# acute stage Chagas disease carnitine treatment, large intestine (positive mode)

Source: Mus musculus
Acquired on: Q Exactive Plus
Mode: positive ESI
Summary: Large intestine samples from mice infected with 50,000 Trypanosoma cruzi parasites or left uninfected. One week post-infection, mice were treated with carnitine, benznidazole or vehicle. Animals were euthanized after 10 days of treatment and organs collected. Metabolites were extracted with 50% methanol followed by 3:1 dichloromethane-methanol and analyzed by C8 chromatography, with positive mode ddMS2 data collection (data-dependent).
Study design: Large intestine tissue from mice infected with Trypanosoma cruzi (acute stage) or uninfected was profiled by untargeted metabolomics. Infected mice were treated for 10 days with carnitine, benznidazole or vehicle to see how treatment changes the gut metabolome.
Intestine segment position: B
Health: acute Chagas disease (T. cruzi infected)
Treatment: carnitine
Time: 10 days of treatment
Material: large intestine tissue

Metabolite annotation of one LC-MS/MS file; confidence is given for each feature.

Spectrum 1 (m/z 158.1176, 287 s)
55.055: 0.100 "C4H7+ (C4H9NO2 lost)"; 56.050: 0.449 "C3H6N+ (C5H10O2 lost)"; 58.066: 0.041 "C3H8N+ (C5H8O2 lost)"; 62.930: 0.090; 66.034: 0.038; 69.070: 0.271 "C5H9+ (C3H7NO2 lost)"
70.066: 0.232 "C4H8N+ (C4H8O2 lost)"; 72.045: 0.033; 72.081: 0.232 "C4H10N+ (C4H6O2 lost)"; 83.086: 0.031; 86.097: 0.799 "C5H12N+ (C3H4O2 lost)"; 87.056: 0.081
93.045: 0.035; 95.086: 0.030; 100.076: 0.037; 102.055: 0.202 "C4H8NO2+ (C4H8 lost)"; 102.092: 0.048 "C5H12NO+ (C3H4O lost)"; 112.076: 0.093 "C6H10NO+ (C2H6O lost)"
112.112: 1.000 "C7H14N+ (CH2O2 lost)"; 113.116: 0.041; 116.070: 0.046 "C5H10NO2+ (C3H6 lost)"; 120.056: 0.216; 121.966: 0.094; 130.122: 0.049 "C7H16NO+ (CO lost)"
135.982: 0.118; 156.102: 0.111; 158.118: 0.249 "C8H16NO2+ (precursor)"
C8H16NO2+; most likely C8H15NO2 as [M+H]+. No structure assigned. (p = 0.85).
Possible structures for C8H15NO2 [M+H]+ (probability): 0.13 2-(ethenylamino)-4-methylpentanoic acid, C=CNC(CC(C)C)C(=O)O | 0.04 2-methyl-4-(2-methylpropyl)-1,3-oxazolidin-5-one, CC(C)CC1NC(C)OC1=O | 0.83 other

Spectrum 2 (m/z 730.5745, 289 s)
55.055: 0.181 "C4H7+"; 57.034: 0.076 "C3H5O+"; 57.071: 0.113 "C4H9+"; 60.081: 0.061 "C3H10N+"; 67.055: 0.183 "C5H7+"; 69.070: 0.247 "C5H9+"
71.086: 0.070 "C5H11+"; 79.055: 0.073 "C6H7+"; 81.070: 0.183 "C6H9+"; 83.086: 0.148 "C6H11+"; 86.097: 0.307 "C5H12N+"; 93.070: 0.092 "C7H9+"
95.086: 0.177 "C7H11+"; 97.065: 0.049 "C6H9O+"; 97.101: 0.100 "C7H13+"; 107.086: 0.057 "C8H11+"; 109.101: 0.072 "C8H13+"; 121.101: 0.079 "C9H13+"
125.000: 0.200 "C2H6O4P+"; 135.117: 0.059 "C10H15+"; 184.073: 1.000 "C5H15NO4P+"; 294.315: 0.069 "C20H40N+"; 339.289: 0.733 "C21H39O3+"; 340.292: 0.173
367.320: 0.095; 392.291: 0.186 "C20H43NO4P+"; 393.297: 0.045; 589.555: 0.070 "C39H73O3+ (C2H8NO4P lost)"
The ion is C41H81NO7P+. Likely class: Glycerophospholipids. (p = 0.99)

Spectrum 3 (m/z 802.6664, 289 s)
60.081: 0.055 "C3H10N+"; 67.055: 0.033; 71.073: 0.034; 86.097: 0.309 "C5H12N+"; 98.985: 0.032; 120.966: 0.061
125.000: 0.182 "C2H6O4P+"; 164.008: 0.053; 184.073: 1.000 "C5H15NO4P+"; 185.077: 0.056
Level 3: PC O-38:1 | C46H92NO7P | [M+H]+. Sum composition; the individual chains are not resolved.

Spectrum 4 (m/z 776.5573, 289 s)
60.081: 0.057 "C3H10N+"; 67.055: 0.052 "C5H7+"; 71.074: 0.031; 79.055: 0.050 "C6H7+"; 81.070: 0.044 "C6H9+"; 86.097: 0.273 "C5H12N+"
91.055: 0.048 "C7H7+"; 93.070: 0.035; 95.086: 0.031; 98.984: 0.034; 125.000: 0.196 "C2H6O4P+"; 184.073: 1.000 "C5H15NO4P+"
185.077: 0.102; 385.273: 0.089; 392.292: 0.030
The ion is C45H79NO7P+. Likely class: Glycerophospholipids. (p = 0.98)

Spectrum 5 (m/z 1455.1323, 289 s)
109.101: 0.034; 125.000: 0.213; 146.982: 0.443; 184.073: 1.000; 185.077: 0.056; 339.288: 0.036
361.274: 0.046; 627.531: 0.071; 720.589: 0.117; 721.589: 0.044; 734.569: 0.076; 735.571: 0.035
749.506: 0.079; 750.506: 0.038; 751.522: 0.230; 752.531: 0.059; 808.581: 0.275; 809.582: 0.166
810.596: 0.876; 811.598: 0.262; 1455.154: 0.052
No annotation.

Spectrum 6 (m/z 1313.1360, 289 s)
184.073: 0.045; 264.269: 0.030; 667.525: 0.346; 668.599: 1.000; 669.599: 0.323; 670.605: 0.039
No confident match or formula.

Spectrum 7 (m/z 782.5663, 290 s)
55.055: 0.066 "C4H7+"; 57.034: 0.072 "C3H5O+"; 57.071: 0.240 "C4H9+"; 60.081: 0.045 "C3H10N+"; 67.055: 0.126 "C5H7+"; 69.070: 0.087 "C5H9+"
71.073: 0.090; 71.086: 0.186 "C5H11+"; 79.055: 0.056 "C6H7+"; 81.070: 0.129 "C6H9+"; 83.086: 0.059 "C6H11+"; 85.102: 0.107 "C6H13+"
86.097: 0.583 "C5H12N+"; 91.055: 0.053 "C7H7+"; 93.070: 0.057 "C7H9+"; 95.086: 0.114 "C7H11+"; 97.102: 0.042 "C7H13+"; 98.984: 0.040
125.000: 0.209; 146.982: 0.417 "C2H5NaO4P+"; 184.073: 1.000; 361.273: 0.079; 362.276: 0.039; 599.499: 0.087
641.587: 0.137 "C41H78NaO3+ (CH4NO5P lost)"; 642.588: 0.070; 723.490: 0.059; 782.564: 0.063 "C42H82NNaO8P+ (precursor)"
The ion is C42H82NNaO8P+. Likely class: Glycerophospholipids. (p = 0.95)

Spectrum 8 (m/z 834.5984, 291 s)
60.081: 0.062 "C3H10N+"; 67.055: 0.092 "C5H7+"; 69.070: 0.054 "C5H9+"; 71.074: 0.110; 71.086: 0.035; 79.055: 0.068 "C6H7+"
81.070: 0.066 "C6H9+"; 86.097: 0.634 "C5H12N+"; 91.055: 0.076 "C7H7+"; 93.070: 0.063 "C7H9+"; 95.086: 0.080 "C7H11+"; 98.984: 0.040 "H4O4P+"
105.070: 0.030; 125.000: 0.227 "C2H6O4P+"; 146.982: 0.309; 184.073: 1.000 "C5H15NO4P+"; 185.077: 0.049; 207.998: 0.044
649.515: 0.063 "C36H74O7P+ (C12H11NO lost)"; 650.505: 0.055; 651.526: 0.093; 774.511: 0.030; 775.516: 0.052; 834.593: 0.044 "C48H85NO8P+ (precursor)"
Lipid PC 40:6 (C48H84NO8P, [M+H]+); chains and positions are not fixed. (p = 0.95)

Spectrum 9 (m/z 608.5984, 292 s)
55.055: 0.077 "C4H7+"; 57.071: 0.108 "C4H9+"; 67.055: 0.141 "C5H7+"; 69.070: 0.101 "C5H9+"; 71.086: 0.083 "C5H11+"; 79.055: 0.100 "C6H7+"
81.070: 0.152 "C6H9+"; 82.066: 0.271 "C5H8N+"; 83.086: 0.051 "C6H11+"; 85.102: 0.048 "C6H13+"; 91.055: 0.051 "C7H7+"; 93.070: 0.101 "C7H9+"
95.086: 0.119 "C7H11+"; 96.081: 0.060 "C6H10N+"; 97.101: 0.041 "C7H13+"; 104.107: 0.045; 107.086: 0.043 "C8H11+"; 109.101: 0.042 "C8H13+"
184.073: 0.059; 250.252: 0.197 "C17H32N+"; 251.256: 0.048; 252.268: 0.047 "C17H34N+"; 262.253: 0.184 "C18H32N+"; 264.268: 1.000 "C18H34N+"
265.271: 0.121; 278.283: 0.043; 282.279: 0.068 "C18H36NO+"; 590.584: 0.090
Cer 18:1;O2/21:0, C39H77NO3, [M+H]+; ceramide by its class-specific fragments. Double-bond positions are not determined.

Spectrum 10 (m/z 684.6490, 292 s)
55.055: 0.137 "C4H7+"; 56.050: 0.113 "C3H6N+"; 57.071: 0.325 "C4H9+"; 60.045: 1.000 "C2H6NO+"; 67.055: 0.194 "C5H7+"; 69.070: 0.188 "C5H9+"
71.086: 0.182 "C5H11+"; 79.055: 0.124 "C6H7+"; 81.070: 0.169 "C6H9+"; 82.066: 0.106 "C5H8N+"; 83.086: 0.103 "C6H11+"; 85.102: 0.108 "C6H13+"
86.060: 0.213 "C4H8NO+"; 90.055: 0.045 "C3H8NO2+"; 93.070: 0.128 "C7H9+"; 95.086: 0.204 "C7H11+"; 97.101: 0.073 "C7H13+"; 109.101: 0.075 "C8H13+"
146.982: 0.113; 264.268: 0.277 "C18H34N+"; 282.279: 0.505 "C18H36NO+"; 283.282: 0.120; 292.299: 0.122 "C20H38N+"; 300.289: 0.131
310.310: 0.222 "C20H40NO+"; 665.618: 0.044; 666.638: 0.632 "C42H84NO4+ (H2O lost)"; 667.645: 0.235
C42H86NO5+; most likely C42H85NO5 as [M+H]+. No structure assigned. (p = 0.92)

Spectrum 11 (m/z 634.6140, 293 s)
55.055: 0.106 "C4H7+"; 56.050: 0.070 "C3H6N+"; 57.070: 0.072 "C4H9+"; 67.055: 0.154 "C5H7+"; 69.070: 0.079 "C5H9+"; 71.086: 0.069 "C5H11+"
79.055: 0.110 "C6H7+"; 81.070: 0.140 "C6H9+"; 82.066: 0.443 "C5H8N+"; 83.086: 0.069 "C6H11+"; 91.055: 0.062 "C7H7+"; 93.070: 0.103 "C7H9+"
95.086: 0.123 "C7H11+"; 96.081: 0.081 "C6H10N+"; 107.085: 0.030; 109.102: 0.061 "C8H13+"; 250.252: 0.423 "C17H32N+"; 251.256: 0.078
252.268: 0.081; 262.253: 0.449 "C18H32N+"; 263.256: 0.093; 264.268: 1.000 "C18H34N+"; 265.271: 0.226; 280.262: 0.031
282.280: 0.115 "C18H36NO+"; 616.600: 0.154; 617.604: 0.081
Lipid: Cer 41:2;O2 (C41H79NO3, [M+H]+).

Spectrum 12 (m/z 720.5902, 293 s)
60.081: 0.066 "C3H10N+"; 86.097: 0.280 "C5H12N+"; 125.000: 0.184 "C2H6O4P+"; 184.073: 1.000 "C5H15NO4P+"; 185.077: 0.058
Level 3: PC O-32:0 | C40H82NO7P | [M+H]+. Only the total of carbons and double bonds is known.
